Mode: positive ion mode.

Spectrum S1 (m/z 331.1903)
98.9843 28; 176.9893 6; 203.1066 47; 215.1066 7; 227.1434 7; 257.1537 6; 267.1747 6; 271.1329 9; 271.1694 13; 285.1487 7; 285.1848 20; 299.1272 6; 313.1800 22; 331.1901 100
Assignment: Composition C20H27O4+; not identified further. tR 1126 s.
Peaks:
203.1066 = C13H15O2+
215.1066 = C14H15O2+
227.1434 = C16H19O+
257.1537 = C17H21O2+
267.1747 = C19H23O+
271.1329 = C17H19O3+
271.1694 = C18H23O2+
285.1487 = C18H21O3+
285.1848 = C19H25O2+
313.1800 = C20H25O3+
331.1901 = C20H27O4+ (precursor)

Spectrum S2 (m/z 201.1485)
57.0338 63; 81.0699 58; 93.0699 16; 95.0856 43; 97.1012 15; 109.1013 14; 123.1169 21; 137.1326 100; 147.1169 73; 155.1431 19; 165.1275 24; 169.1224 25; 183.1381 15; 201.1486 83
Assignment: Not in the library, but it fragments like FA 12:2;O2 offset by -27.9949 = -CO. So [M+H]+ of C11H20O3. The link is tentative. tR 1127 s.
Peaks:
57.0338 = C3H5O+
81.0699 = C6H9+
93.0699 = C7H9+
95.0856 = C7H11+
109.1013 = C8H13+
123.1169 = C9H15+
137.1326 = C10H17+
147.1169 = C11H15+
155.1431 = C10H19O+
165.1275 = C11H17O+
183.1381 = C11H19O2+
201.1486 = C11H21O3+ (precursor)

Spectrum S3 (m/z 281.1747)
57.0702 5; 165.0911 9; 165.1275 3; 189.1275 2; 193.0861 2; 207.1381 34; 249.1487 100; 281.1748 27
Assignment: Composition C16H25O4+; not identified further. tR 1127 s.
Peaks:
57.0702 = C4H9+
165.0911 = C10H13O2+
207.1381 = C13H19O2+
249.1487 = C15H21O3+
281.1748 = C16H25O4+ (precursor)

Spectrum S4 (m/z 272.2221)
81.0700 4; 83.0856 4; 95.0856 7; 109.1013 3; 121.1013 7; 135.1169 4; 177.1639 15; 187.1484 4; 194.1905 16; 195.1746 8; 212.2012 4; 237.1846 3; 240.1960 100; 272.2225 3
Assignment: Composition C15H30NO3+; not identified further. tR 1130 s.
Peaks:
81.0700 = C6H9+
95.0856 = C7H11+
121.1013 = C9H13+
135.1169 = C10H15+
177.1639 = C13H21+
187.1484 = C14H19+
194.1905 = C13H24N+
195.1746 = C13H23O+
212.2012 = C13H26NO+
240.1960 = C14H26NO2+
272.2225 = C15H30NO3+ (precursor)

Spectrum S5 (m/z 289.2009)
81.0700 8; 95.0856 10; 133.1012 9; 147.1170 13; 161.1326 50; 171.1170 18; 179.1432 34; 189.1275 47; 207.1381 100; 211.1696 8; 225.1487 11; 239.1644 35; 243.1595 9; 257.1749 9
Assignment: Ion C15H29O5+, likely [M+H]+ of C15H28O5; structure open. tR 1131 s.
Peaks:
81.0700 = C6H9+
95.0856 = C7H11+
133.1012 = C10H13+
147.1170 = C11H15+
161.1326 = C12H17+
171.1170 = C13H15+
179.1432 = C12H19O+
189.1275 = C13H17O+
207.1381 = C13H19O2+
211.1696 = C13H23O2+
225.1487 = C13H21O3+
239.1644 = C14H23O3+
243.1595 = C13H23O4+
257.1749 = C14H25O4+

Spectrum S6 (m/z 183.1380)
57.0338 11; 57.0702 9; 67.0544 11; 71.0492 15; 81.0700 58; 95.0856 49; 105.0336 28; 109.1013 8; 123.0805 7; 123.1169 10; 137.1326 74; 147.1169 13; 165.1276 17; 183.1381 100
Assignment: Composition C11H19O2+; not identified further. Possibly formed in the source. tR 1132 s.
Peaks:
57.0338 = C3H5O+
57.0702 = C4H9+
67.0544 = C5H7+
71.0492 = C4H7O+
81.0700 = C6H9+
95.0856 = C7H11+
109.1013 = C8H13+
123.0805 = C8H11O+
123.1169 = C9H15+
137.1326 = C10H17+
147.1169 = C11H15+
165.1276 = C11H17O+
183.1381 = C11H19O2+ (precursor)

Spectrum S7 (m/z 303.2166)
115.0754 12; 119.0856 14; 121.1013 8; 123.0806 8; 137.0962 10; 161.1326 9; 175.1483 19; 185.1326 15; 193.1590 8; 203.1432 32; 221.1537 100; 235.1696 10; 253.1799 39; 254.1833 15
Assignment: Ion C16H31O5+, likely [M+H]+ of C16H30O5; structure open. tR 1132 s.
Peaks:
115.0754 = C6H11O2+
119.0856 = C9H11+
121.1013 = C9H13+
123.0806 = C8H11O+
137.0962 = C9H13O+
161.1326 = C12H17+
175.1483 = C13H19+
185.1326 = C14H17+
193.1590 = C13H21O+
203.1432 = C14H19O+
221.1537 = C14H21O2+
235.1696 = C15H23O2+
253.1799 = C15H25O3+

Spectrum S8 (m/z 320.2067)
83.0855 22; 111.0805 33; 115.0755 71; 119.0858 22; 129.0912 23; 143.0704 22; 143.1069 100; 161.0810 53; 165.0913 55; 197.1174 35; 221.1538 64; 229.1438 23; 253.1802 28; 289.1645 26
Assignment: Ion C15H30NO6+, likely [M+NH4]+ of C15H26O6; structure open. tR 1132 s.
Peaks:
83.0855 = C6H11+
111.0805 = C7H11O+
115.0755 = C6H11O2+
119.0858 = C9H11+
129.0912 = C7H13O2+
143.0704 = C7H11O3+
143.1069 = C8H15O2+
161.0810 = C7H13O4+
165.0913 = C10H13O2+
221.1538 = C14H21O2+
229.1438 = C12H21O4+
289.1645 = C14H25O6+

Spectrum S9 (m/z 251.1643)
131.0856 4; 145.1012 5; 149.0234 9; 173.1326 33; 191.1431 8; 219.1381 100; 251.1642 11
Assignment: Composition C15H23O3+; not identified further. tR 1133 s.
Peaks:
131.0856 = C10H11+
145.1012 = C11H13+
173.1326 = C13H17+
191.1431 = C13H19O+
219.1381 = C14H19O2+
251.1642 = C15H23O3+ (precursor)

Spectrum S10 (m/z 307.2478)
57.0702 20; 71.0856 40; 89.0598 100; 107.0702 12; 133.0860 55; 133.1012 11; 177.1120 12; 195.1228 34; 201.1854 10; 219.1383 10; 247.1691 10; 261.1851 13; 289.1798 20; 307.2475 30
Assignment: Ion C16H35O5+, likely [M+H]+ of C16H34O5; structure open. Likely class: Organooxygen compounds. tR 1134 s.
Peaks:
57.0702 = C4H9+
71.0856 = C5H11+
89.0598 = C4H9O2+
107.0702 = C4H11O3+
133.0860 = C6H13O3+
133.1012 = C10H13+
177.1120 = C8H17O4+
195.1228 = C8H19O5+
201.1854 = C12H25O2+
307.2475 = C16H35O5+ (precursor)
Candidates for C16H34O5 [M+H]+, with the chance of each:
CCCCCCCCOCCOCCOCCOCCO 18%
other 82%

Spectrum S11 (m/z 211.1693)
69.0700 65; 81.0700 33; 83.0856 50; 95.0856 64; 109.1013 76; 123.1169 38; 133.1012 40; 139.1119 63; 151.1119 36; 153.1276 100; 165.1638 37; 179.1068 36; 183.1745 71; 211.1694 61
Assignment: Composition C13H23O2+; not identified further. tR 1135 s.
Peaks:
69.0700 = C5H9+
81.0700 = C6H9+
83.0856 = C6H11+
95.0856 = C7H11+
109.1013 = C8H13+
123.1169 = C9H15+
133.1012 = C10H13+
139.1119 = C9H15O+
151.1119 = C10H15O+
153.1276 = C10H17O+
165.1638 = C12H21+
183.1745 = C12H23O+
211.1694 = C13H23O2+ (precursor)

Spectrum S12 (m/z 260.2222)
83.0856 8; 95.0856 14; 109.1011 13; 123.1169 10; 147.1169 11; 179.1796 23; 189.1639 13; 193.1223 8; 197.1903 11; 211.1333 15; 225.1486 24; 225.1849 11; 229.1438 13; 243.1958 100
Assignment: Ion C14H30NO3+, likely [M+NH4]+ of C14H26O3; structure open. tR 1136 s.
Peaks:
83.0856 = C6H11+
95.0856 = C7H11+
109.1011 = C8H13+
123.1169 = C9H15+
147.1169 = C11H15+
179.1796 = C13H23+
189.1639 = C14H21+
197.1903 = C13H25O+
225.1849 = C14H25O2+
243.1958 = C14H27O3+

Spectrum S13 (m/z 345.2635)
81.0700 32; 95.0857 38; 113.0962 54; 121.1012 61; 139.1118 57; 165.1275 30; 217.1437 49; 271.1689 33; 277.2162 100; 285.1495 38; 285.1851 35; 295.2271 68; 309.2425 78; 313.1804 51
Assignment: Ion C19H37O5+, likely [M+H]+ of C19H36O5; structure open. tR 1137 s.
Peaks:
81.0700 = C6H9+
95.0857 = C7H11+
113.0962 = C7H13O+
121.1012 = C9H13+
139.1118 = C9H15O+
165.1275 = C11H17O+
217.1437 = C11H21O4+
277.2162 = C18H29O2+
295.2271 = C18H31O3+
309.2425 = C19H33O3+

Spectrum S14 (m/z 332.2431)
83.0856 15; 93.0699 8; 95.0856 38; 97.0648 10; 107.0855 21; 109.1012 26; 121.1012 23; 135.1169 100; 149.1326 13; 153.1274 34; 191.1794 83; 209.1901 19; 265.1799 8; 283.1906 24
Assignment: Composition C17H34NO5+; not identified further. tR 1137 s.
Peaks:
83.0856 = C6H11+
93.0699 = C7H9+
95.0856 = C7H11+
97.0648 = C6H9O+
107.0855 = C8H11+
109.1012 = C8H13+
121.1012 = C9H13+
135.1169 = C10H15+
149.1326 = C11H17+
153.1274 = C10H17O+
191.1794 = C14H23+
209.1901 = C14H25O+
265.1799 = C16H25O3+
283.1906 = C16H27O4+

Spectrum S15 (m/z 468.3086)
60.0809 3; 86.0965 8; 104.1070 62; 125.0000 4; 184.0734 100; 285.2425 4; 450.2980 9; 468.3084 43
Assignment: Lipid: LPC 14:0 (C22H46NO7P, [M+H]+). tR 1138 s.
Peaks:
86.0965 = C5H12N+
104.1070 = C5H14NO+
125.0000 = C2H6O4P+
184.0734 = C5H15NO4P+
450.2980 = C22H45NO6P+
468.3084 = C22H47NO7P+ (precursor)

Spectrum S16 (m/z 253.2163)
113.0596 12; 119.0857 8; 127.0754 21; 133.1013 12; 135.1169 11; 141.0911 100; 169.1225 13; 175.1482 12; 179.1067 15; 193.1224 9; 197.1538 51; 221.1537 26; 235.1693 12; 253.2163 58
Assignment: Composition C16H29O2+; not identified further. tR 1139 s.
Peaks:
113.0596 = C6H9O2+
119.0857 = C9H11+
127.0754 = C7H11O2+
133.1013 = C10H13+
135.1169 = C10H15+
141.0911 = C8H13O2+
169.1225 = C10H17O2+
175.1482 = C13H19+
197.1538 = C12H21O2+
253.2163 = C16H29O2+ (precursor)

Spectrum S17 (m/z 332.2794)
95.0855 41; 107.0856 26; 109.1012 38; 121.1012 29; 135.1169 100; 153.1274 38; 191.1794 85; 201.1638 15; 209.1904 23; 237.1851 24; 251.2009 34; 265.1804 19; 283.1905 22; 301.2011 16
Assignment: Ion C18H38NO4+, likely [M+NH4]+ of C18H34O4; structure open. tR 1140 s.
Peaks:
95.0855 = C7H11+
107.0856 = C8H11+
109.1012 = C8H13+
121.1012 = C9H13+
135.1169 = C10H15+
153.1274 = C10H17O+
201.1638 = C15H21+
237.1851 = C15H25O2+
251.2009 = C16H27O2+

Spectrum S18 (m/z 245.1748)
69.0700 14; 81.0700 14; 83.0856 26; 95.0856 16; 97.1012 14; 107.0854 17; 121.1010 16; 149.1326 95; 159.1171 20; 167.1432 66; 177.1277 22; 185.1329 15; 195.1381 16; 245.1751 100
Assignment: Ion C13H25O4+, likely [M+H]+ of C13H24O4; structure open. tR 1140 s.
Peaks:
69.0700 = C5H9+
81.0700 = C6H9+
83.0856 = C6H11+
95.0856 = C7H11+
97.1012 = C7H13+
107.0854 = C8H11+
121.1010 = C9H13+
149.1326 = C11H17+
159.1171 = C12H15+
167.1432 = C11H19O+
177.1277 = C12H17O+
195.1381 = C12H19O2+
245.1751 = C13H25O4+ (precursor)
Candidates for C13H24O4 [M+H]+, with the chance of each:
12-methoxy-12-oxododecanoic acid, COC(=O)CCCCCCCCCCC(=O)O 8%
Brassylic acid, O=C(O)CCCCCCCCCCCC(=O)O 3%
other 89%

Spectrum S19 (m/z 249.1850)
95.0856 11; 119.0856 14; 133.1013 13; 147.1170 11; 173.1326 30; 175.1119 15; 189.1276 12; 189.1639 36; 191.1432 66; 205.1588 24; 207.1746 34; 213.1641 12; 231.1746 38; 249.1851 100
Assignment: Composition C16H25O2+; not identified further. tR 1140 s.
Peaks:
95.0856 = C7H11+
119.0856 = C9H11+
133.1013 = C10H13+
147.1170 = C11H15+
173.1326 = C13H17+
175.1119 = C12H15O+
189.1276 = C13H17O+
189.1639 = C14H21+
191.1432 = C13H19O+
205.1588 = C14H21O+
207.1746 = C14H23O+
213.1641 = C16H21+
231.1746 = C16H23O+
249.1851 = C16H25O2+ (precursor)

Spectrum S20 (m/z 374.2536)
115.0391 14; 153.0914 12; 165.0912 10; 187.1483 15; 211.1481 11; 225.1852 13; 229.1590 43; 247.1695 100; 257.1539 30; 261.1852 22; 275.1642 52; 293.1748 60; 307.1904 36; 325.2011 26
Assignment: Ion C19H36NO6+, likely [M+NH4]+ of C19H32O6; structure open. tR 1141 s.
Peaks:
115.0391 = C5H7O3+
153.0914 = C9H13O2+
165.0912 = C10H13O2+
187.1483 = C14H19+
211.1481 = C16H19+
225.1852 = C14H25O2+
229.1590 = C16H21O+
247.1695 = C16H23O2+
257.1539 = C17H21O2+
261.1852 = C17H25O2+
275.1642 = C17H23O3+
293.1748 = C17H25O4+
307.1904 = C18H27O4+
325.2011 = C18H29O5+

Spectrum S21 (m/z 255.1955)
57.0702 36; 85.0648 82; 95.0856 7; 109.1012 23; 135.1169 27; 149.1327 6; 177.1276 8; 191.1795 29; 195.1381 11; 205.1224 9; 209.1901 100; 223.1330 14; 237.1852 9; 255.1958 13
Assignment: Composition C15H27O3+; not identified further. tR 1141 s.
Peaks:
57.0702 = C4H9+
85.0648 = C5H9O+
95.0856 = C7H11+
109.1012 = C8H13+
135.1169 = C10H15+
149.1327 = C11H17+
177.1276 = C12H17O+
191.1795 = C14H23+
195.1381 = C12H19O2+
209.1901 = C14H25O+
237.1852 = C15H25O2+
255.1958 = C15H27O3+ (precursor)

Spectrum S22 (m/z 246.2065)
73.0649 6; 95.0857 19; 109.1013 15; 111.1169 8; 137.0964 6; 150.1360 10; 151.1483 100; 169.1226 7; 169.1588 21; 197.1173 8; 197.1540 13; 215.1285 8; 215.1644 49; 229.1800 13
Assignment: Composition C13H28NO3+; not identified further. tR 1142 s.
Peaks:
73.0649 = C4H9O+
95.0857 = C7H11+
109.1013 = C8H13+
111.1169 = C8H15+
151.1483 = C11H19+
169.1226 = C10H17O2+
169.1588 = C11H21O+
197.1540 = C12H21O2+
215.1644 = C12H23O3+
229.1800 = C13H25O3+

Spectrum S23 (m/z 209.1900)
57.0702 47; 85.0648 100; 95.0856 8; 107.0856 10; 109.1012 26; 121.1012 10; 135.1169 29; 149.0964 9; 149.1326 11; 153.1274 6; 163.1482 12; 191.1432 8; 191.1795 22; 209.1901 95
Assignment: Composition C14H25O+; not identified further. Possibly an in-source product of S17. tR 1142 s.
Peaks:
57.0702 = C4H9+
85.0648 = C5H9O+
95.0856 = C7H11+
107.0856 = C8H11+
109.1012 = C8H13+
121.1012 = C9H13+
135.1169 = C10H15+
149.1326 = C11H17+
153.1274 = C10H17O+
163.1482 = C12H19+
191.1795 = C14H23+
209.1901 = C14H25O+ (precursor)

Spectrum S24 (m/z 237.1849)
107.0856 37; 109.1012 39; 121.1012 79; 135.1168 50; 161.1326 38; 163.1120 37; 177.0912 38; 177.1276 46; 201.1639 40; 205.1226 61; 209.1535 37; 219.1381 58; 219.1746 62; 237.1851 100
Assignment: Composition C15H25O2+; not identified further. tR 1144 s.
Peaks:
107.0856 = C8H11+
109.1012 = C8H13+
121.1012 = C9H13+
135.1168 = C10H15+
161.1326 = C12H17+
163.1120 = C11H15O+
177.1276 = C12H17O+
201.1639 = C15H21+
209.1535 = C13H21O2+
219.1746 = C15H23O+
237.1851 = C15H25O2+ (precursor)

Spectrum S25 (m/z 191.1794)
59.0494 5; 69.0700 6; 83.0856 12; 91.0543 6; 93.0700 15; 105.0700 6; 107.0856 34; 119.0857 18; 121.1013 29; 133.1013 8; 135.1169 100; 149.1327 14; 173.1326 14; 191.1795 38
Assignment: Composition C14H23+; not identified further. tR 1144 s.
Peaks:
69.0700 = C5H9+
83.0856 = C6H11+
91.0543 = C7H7+
93.0700 = C7H9+
105.0700 = C8H9+
107.0856 = C8H11+
119.0857 = C9H11+
121.1013 = C9H13+
133.1013 = C10H13+
135.1169 = C10H15+
149.1327 = C11H17+
191.1795 = C14H23+ (precursor)

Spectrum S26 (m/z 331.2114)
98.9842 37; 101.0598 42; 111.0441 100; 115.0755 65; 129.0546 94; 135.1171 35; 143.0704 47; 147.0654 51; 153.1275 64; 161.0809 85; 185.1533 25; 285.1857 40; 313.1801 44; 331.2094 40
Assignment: Ion C17H31O6+, likely [M+H]+ of C17H30O6; structure open. tR 1144 s.
Peaks:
101.0598 = C5H9O2+
111.0441 = C6H7O2+
115.0755 = C6H11O2+
129.0546 = C6H9O3+
135.1171 = C10H15+
143.0704 = C7H11O3+
147.0654 = C6H11O4+
153.1275 = C10H17O+
161.0809 = C7H13O4+
185.1533 = C11H21O2+
331.2094 = C17H31O6+ (precursor)

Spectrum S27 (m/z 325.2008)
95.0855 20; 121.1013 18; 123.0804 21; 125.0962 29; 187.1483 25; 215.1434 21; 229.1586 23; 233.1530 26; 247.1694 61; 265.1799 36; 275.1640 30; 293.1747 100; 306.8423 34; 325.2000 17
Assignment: Composition C18H29O5+; not identified further. tR 1145 s.
Peaks:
95.0855 = C7H11+
121.1013 = C9H13+
123.0804 = C8H11O+
125.0962 = C8H13O+
187.1483 = C14H19+
215.1434 = C15H19O+
229.1586 = C16H21O+
233.1530 = C15H21O2+
247.1694 = C16H23O2+
265.1799 = C16H25O3+
275.1640 = C17H23O3+
293.1747 = C17H25O4+
325.2000 = C18H29O5+ (precursor)

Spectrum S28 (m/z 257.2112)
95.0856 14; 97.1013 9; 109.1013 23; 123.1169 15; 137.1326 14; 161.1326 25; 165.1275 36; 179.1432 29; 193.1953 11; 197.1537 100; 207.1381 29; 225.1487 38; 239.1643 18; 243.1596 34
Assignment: Ion C15H29O3+, likely [M+H]+ of C15H28O3; structure open. tR 1148 s.
Peaks:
95.0856 = C7H11+
97.1013 = C7H13+
109.1013 = C8H13+
123.1169 = C9H15+
137.1326 = C10H17+
161.1326 = C12H17+
179.1432 = C12H19O+
193.1953 = C14H25+
197.1537 = C12H21O2+

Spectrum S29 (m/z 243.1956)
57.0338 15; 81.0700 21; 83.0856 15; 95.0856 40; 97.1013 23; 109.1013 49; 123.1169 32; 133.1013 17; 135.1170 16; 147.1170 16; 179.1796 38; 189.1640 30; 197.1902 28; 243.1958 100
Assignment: Ion C14H27O3+, likely [M+H]+ of C14H26O3; structure open. tR 1149 s.
Peaks:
57.0338 = C3H5O+
81.0700 = C6H9+
83.0856 = C6H11+
95.0856 = C7H11+
97.1013 = C7H13+
109.1013 = C8H13+
123.1169 = C9H15+
133.1013 = C10H13+
147.1170 = C11H15+
179.1796 = C13H23+
189.1640 = C14H21+
197.1902 = C13H25O+
243.1958 = C14H27O3+ (precursor)

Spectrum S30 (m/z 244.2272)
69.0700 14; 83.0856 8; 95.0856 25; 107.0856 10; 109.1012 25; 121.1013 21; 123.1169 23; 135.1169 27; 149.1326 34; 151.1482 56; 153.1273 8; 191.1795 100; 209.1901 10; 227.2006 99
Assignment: Composition C14H30NO2+; not identified further. tR 1152 s.
Peaks:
69.0700 = C5H9+
83.0856 = C6H11+
95.0856 = C7H11+
107.0856 = C8H11+
109.1012 = C8H13+
121.1013 = C9H13+
123.1169 = C9H15+
149.1326 = C11H17+
151.1482 = C11H19+
191.1795 = C14H23+
209.1901 = C14H25O+
227.2006 = C14H27O2+

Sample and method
Source given for the study: environmental samples
Material: marine dissolved organic matter, PPL extract
Method: laboratory 24
Extract: PPL solid-phase extraction
Dataset: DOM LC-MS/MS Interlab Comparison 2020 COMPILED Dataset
